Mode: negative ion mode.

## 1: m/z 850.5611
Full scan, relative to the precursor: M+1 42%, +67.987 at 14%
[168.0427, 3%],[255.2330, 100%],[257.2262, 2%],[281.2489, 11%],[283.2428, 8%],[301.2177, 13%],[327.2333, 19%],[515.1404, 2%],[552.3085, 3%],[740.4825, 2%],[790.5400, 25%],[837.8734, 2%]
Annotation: Lipid: PC 38:6 (C46H80NO8P, [M+HCOO]-). Only the total of carbons and double bonds is known. Eluted at 480 s. Collision energy 25.
Fragment ions: m/z 790.5400 C45H77NO8P-; m/z 327.2333 C22H31O2-; m/z 301.2177 C20H29O2-; m/z 283.2428 C21H31-; m/z 281.2489 C18H33O2-; m/z 255.2330 C16H31O2-

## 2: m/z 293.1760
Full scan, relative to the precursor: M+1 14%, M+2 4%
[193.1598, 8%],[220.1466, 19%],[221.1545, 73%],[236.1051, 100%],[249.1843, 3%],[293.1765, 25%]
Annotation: Ion formula C17H25O4-; adduct and structure open. (p = 1.00). Eluted at 472 s. Collision energy 25.
Fragment ions: m/z 293.1765 precursor; m/z 236.1051 C13H16O4-•; m/z 221.1545 C14H21O2-; m/z 220.1466 C14H20O2-•; m/z 193.1598 C13H21O-

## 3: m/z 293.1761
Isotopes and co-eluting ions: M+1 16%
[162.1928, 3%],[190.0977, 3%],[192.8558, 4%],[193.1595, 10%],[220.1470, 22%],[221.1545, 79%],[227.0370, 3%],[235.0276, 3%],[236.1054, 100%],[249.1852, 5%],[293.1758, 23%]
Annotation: Ion formula C17H25O4-; adduct and structure open. (p = 1.00). Eluted at 480 s. Collision energy 25.
Fragment ions: m/z 293.1758 precursor; m/z 249.1852 C16H25O2-; m/z 236.1054 C13H16O4-•; m/z 221.1545 C14H21O2-; m/z 220.1470 C14H20O2-•; m/z 193.1595 C13H21O-

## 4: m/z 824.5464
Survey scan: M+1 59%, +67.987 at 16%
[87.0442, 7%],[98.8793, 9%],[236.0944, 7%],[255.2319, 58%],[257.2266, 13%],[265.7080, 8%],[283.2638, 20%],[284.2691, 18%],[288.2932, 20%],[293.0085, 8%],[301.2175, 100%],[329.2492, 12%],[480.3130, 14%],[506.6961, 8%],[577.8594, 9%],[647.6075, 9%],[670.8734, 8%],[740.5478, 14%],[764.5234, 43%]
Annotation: PC 16:0_20:5, C44H78NO8P, [M+HCOO]-; phosphatidylcholine by its class-specific fragments. Eluted at 471 s. Collision energy 25.
Fragment ions: m/z 764.5234 C43H75NO8P-; m/z 740.5478 C45H74NO7-; m/z 329.2492 C22H33O2-; m/z 301.2175 C20H29O2-; m/z 283.2638 C18H35O2-; m/z 257.2266 C19H29-; m/z 255.2319 C16H31O2-; m/z 87.0442 C4H7O2-

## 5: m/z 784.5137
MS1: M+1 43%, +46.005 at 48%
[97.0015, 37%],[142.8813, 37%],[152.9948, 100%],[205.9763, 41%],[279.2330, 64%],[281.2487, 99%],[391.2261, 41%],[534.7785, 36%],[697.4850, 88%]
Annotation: Level 3: PS 18:1_18:2 | C42H76NO10P | [M-H]-. Eluted at 468 s. Collision energy 25.
Fragment ions: m/z 391.2261 C19H36O6P-; m/z 281.2487 C18H33O2-; m/z 279.2330 C18H31O2-; m/z 152.9948 C3H6O5P-

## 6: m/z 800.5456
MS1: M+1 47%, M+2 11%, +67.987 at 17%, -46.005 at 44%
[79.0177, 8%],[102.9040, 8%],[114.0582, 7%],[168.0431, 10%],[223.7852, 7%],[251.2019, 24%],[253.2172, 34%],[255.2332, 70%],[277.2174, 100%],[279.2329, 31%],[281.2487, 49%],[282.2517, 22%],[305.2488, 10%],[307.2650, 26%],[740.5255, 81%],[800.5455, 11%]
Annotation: Level 3: PC 34:3 | C42H78NO8P | [M+HCOO]-. Eluted at 481 s. Collision energy 25.
Fragment ions: m/z 800.5455 precursor; m/z 740.5255 C41H75NO8P-; m/z 307.2650 C20H35O2-; m/z 305.2488 C20H33O2-; m/z 281.2487 C18H33O2-; m/z 279.2329 C18H31O2-; m/z 277.2174 C18H29O2-; m/z 255.2332 C16H31O2-; m/z 253.2172 C16H29O2-; m/z 251.2019 C16H27O2-; m/z 168.0431 C4H11NO4P-

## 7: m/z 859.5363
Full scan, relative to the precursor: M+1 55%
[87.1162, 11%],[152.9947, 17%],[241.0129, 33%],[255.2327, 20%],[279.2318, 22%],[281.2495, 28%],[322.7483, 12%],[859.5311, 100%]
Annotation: PI 18:1_18:2, C45H81O13P, [M-H]-; phosphatidylinositol by its class-specific fragments. Eluted at 463 s. Collision energy 25.
Fragment ions: m/z 859.5311 precursor; m/z 281.2495 C18H33O2-; m/z 255.2327 C16H31O2-

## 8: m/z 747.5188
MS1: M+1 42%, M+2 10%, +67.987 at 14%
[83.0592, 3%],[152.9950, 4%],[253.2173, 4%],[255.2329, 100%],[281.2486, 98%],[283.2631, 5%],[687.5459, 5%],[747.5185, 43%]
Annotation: phosphatidylglycerol (or its isomer BMP); PG 16:0_18:1; C40H77O10P; [M-H]-. Eluted at 464 s. Collision energy 25.
Fragment ions: m/z 747.5185 precursor; m/z 281.2486 C18H33O2-; m/z 255.2329 C16H31O2-; m/z 253.2173 C16H29O2-; m/z 152.9950 C3H6O5P-

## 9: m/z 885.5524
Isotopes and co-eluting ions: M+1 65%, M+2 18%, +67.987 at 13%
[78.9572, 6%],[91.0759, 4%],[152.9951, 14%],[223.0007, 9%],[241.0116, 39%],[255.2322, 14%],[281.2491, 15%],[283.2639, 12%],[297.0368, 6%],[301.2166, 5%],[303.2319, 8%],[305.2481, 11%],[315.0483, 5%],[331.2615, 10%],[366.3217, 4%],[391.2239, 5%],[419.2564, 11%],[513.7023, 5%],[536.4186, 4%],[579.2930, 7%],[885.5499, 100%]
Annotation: [M-H]- of PI 38:4, C47H83O13P (rule-based lipid annotation). Eluted at 475 s. Collision energy 25.
Fragment ions: m/z 885.5499 precursor; m/z 579.2930 C27H48O11P-; m/z 419.2564 C21H40O6P-; m/z 315.0483 C9H16O10P-; m/z 305.2481 C20H33O2-; m/z 303.2319 C20H31O2-; m/z 301.2166 C20H29O2-; m/z 283.2639 C18H35O2-; m/z 281.2491 C18H33O2-; m/z 255.2322 C16H31O2-; m/z 241.0116 C6H10O8P-; m/z 223.0007 C6H8O7P-; m/z 152.9951 C3H6O5P-; m/z 91.0759 C4H11O2-

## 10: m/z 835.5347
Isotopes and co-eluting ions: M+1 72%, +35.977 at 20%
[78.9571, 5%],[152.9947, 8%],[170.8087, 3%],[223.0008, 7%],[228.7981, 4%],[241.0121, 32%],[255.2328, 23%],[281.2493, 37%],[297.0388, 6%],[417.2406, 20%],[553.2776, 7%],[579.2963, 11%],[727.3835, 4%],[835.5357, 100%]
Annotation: [M-H]- of PI 16:0_18:1, C43H81O13P (rule-based lipid annotation). Chain lengths come from the fragments; sn-positions and double-bond positions are open. Eluted at 479 s. Collision energy 25.
Fragment ions: m/z 835.5357 precursor; m/z 553.2776 C25H46O11P-; m/z 417.2406 C21H38O6P-; m/z 297.0388 C9H14O9P-; m/z 281.2493 C18H33O2-; m/z 255.2328 C16H31O2-; m/z 241.0121 C6H10O8P-; m/z 223.0008 C6H8O7P-

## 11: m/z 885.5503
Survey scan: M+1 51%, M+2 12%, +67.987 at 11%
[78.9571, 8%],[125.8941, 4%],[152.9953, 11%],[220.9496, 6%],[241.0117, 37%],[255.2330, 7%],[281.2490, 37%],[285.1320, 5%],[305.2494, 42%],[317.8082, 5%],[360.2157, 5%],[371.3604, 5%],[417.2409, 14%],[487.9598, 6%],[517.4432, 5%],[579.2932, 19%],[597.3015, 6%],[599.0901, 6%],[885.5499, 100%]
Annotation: phosphatidylinositol; PI 18:1_20:3; C47H83O13P; [M-H]-. Eluted at 469 s. Collision energy 25.
Fragment ions: m/z 885.5499 precursor; m/z 579.2932 C27H48O11P-; m/z 417.2409 C21H38O6P-; m/z 305.2494 C20H33O2-; m/z 281.2490 C18H33O2-; m/z 255.2330 C16H31O2-; m/z 241.0117 C6H10O8P-; m/z 152.9953 C3H6O5P-

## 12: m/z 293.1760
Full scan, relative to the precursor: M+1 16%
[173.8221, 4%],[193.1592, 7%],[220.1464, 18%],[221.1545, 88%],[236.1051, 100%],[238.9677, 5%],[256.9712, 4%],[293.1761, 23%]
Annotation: Ion formula C17H25O4-; adduct and structure open. (p = 1.00). Eluted at 464 s. Collision energy 25.
Fragment ions: m/z 293.1761 precursor; m/z 236.1051 C13H16O4-•; m/z 221.1545 C14H21O2-; m/z 220.1464 C14H20O2-•; m/z 193.1592 C13H21O-

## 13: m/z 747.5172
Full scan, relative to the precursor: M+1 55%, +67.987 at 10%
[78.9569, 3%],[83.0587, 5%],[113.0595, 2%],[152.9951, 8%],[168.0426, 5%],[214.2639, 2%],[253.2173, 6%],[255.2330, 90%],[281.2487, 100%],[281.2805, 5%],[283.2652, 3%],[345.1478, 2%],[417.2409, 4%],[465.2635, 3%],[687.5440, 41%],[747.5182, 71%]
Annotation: Head-group and chain ions give phosphatidylglycerol (or its isomer BMP): PG 16:0_18:1, C40H77O10P, [M-H]-. Eluted at 477 s. Collision energy 25.
Fragment ions: m/z 747.5182 precursor; m/z 281.2487 C18H33O2-; m/z 255.2330 C16H31O2-; m/z 253.2173 C16H29O2-; m/z 152.9951 C3H6O5P-

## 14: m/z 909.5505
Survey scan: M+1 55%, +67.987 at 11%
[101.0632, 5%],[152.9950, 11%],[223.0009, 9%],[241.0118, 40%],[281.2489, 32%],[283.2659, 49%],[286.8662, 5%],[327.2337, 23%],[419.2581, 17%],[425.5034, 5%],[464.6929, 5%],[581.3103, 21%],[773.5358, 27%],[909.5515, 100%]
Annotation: Level 3: PI 18:0_22:6 | C49H83O13P | [M-H]-. Eluted at 482 s. Collision energy 25.
Fragment ions: m/z 909.5515 precursor; m/z 773.5358 C42H78O10P-; m/z 581.3103 C27H50O11P-; m/z 419.2581 C28H35O3-; m/z 327.2337 C22H31O2-; m/z 281.2489 C18H33O2-; m/z 241.0118 C6H10O8P-; m/z 223.0009 C6H8O7P-; m/z 152.9950 C3H6O5P-

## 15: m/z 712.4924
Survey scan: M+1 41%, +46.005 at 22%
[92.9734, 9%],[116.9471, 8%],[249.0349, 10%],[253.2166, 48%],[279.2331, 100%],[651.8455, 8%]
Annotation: Likely formula C39H72NO8P ([M-H]-, ion C39H71NO8P-). (p = 0.96). Eluted at 469 s. Collision energy 25.
Fragment ions: m/z 279.2331 C18H31O2-; m/z 253.2166 C16H29O2-

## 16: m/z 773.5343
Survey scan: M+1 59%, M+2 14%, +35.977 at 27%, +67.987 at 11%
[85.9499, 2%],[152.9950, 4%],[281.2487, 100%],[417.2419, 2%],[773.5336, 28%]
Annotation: Level 3: PG 18:1_18:1 | C42H79O10P | [M-H]-. Co-elutes with scan 14, which gives this ion as a fragment: possibly formed in the source. Eluted at 480 s. Collision energy 25.
Fragment ions: m/z 773.5336 precursor; m/z 281.2487 C18H33O2-; m/z 152.9950 C3H6O5P-

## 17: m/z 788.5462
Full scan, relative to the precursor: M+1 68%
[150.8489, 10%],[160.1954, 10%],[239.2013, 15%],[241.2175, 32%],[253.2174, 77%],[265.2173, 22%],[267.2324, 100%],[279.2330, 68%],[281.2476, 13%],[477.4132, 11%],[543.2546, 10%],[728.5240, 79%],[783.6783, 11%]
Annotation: PC 33:2, C41H78NO8P, [M+HCOO]-; phosphatidylcholine by its class-specific fragments. Eluted at 483 s. Collision energy 25.
Fragment ions: m/z 728.5240 C40H75NO8P-; m/z 279.2330 C18H31O2-; m/z 267.2324 C17H31O2-; m/z 265.2173 C17H29O2-; m/z 253.2174 C16H29O2-; m/z 241.2175 C15H29O2-; m/z 239.2013 C15H27O2-

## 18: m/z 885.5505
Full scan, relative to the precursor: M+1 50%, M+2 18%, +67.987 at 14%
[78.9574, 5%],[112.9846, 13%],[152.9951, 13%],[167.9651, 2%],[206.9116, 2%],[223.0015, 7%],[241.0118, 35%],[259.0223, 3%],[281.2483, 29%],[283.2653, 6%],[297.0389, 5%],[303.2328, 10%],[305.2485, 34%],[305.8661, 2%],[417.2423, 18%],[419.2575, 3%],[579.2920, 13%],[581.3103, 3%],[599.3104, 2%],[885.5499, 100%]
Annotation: Level 3: PI 18:1_20:3 | C47H83O13P | [M-H]-. Eluted at 482 s. Collision energy 25.
Fragment ions: m/z 885.5499 precursor; m/z 581.3103 C27H50O11P-; m/z 419.2575 C21H40O6P-; m/z 305.2485 C20H33O2-; m/z 303.2328 C20H31O2-; m/z 297.0389 C9H14O9P-; m/z 281.2483 C18H33O2-; m/z 259.0223 C6H12O9P-; m/z 241.0118 C6H10O8P-; m/z 223.0015 C6H8O7P-; m/z 152.9951 C3H6O5P-

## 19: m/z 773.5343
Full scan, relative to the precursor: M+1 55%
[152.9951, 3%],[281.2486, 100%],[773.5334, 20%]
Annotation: [M-H]- of PG 18:1_18:1, C42H79O10P (rule-based lipid annotation). Chain lengths come from the fragments; sn-positions and double-bond positions are open. Eluted at 473 s. Collision energy 25.
Fragment ions: m/z 773.5334 precursor; m/z 281.2486 C18H33O2-

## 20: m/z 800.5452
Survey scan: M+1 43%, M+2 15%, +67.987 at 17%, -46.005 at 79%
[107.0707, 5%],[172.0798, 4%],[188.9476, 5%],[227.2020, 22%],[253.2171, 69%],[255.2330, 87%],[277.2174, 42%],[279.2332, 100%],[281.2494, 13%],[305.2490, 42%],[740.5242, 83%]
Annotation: Lipid: PC 34:3 (C42H78NO8P, [M+HCOO]-). Sum composition; the individual chains are not resolved. Eluted at 464 s. Collision energy 25.
Fragment ions: m/z 740.5242 C41H75NO8P-; m/z 305.2490 C20H33O2-; m/z 281.2494 C18H33O2-; m/z 279.2332 C18H31O2-; m/z 277.2174 C18H29O2-; m/z 255.2330 C16H31O2-; m/z 253.2171 C16H29O2-; m/z 227.2020 C14H27O2-; m/z 107.0707 C4H11O3-

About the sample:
Organism or sample type: Homo sapiens
Instrument: Thermo Q Exactive Orbitrap
Sample: material: renal cancer cells; medium: DMEM with 10% fetal bovine serum; genotype: STBD1 knockdown (shSTBD1); method: negative ion mode; extract: methanol-chloroform lipid extraction; strain: RCC4
Title: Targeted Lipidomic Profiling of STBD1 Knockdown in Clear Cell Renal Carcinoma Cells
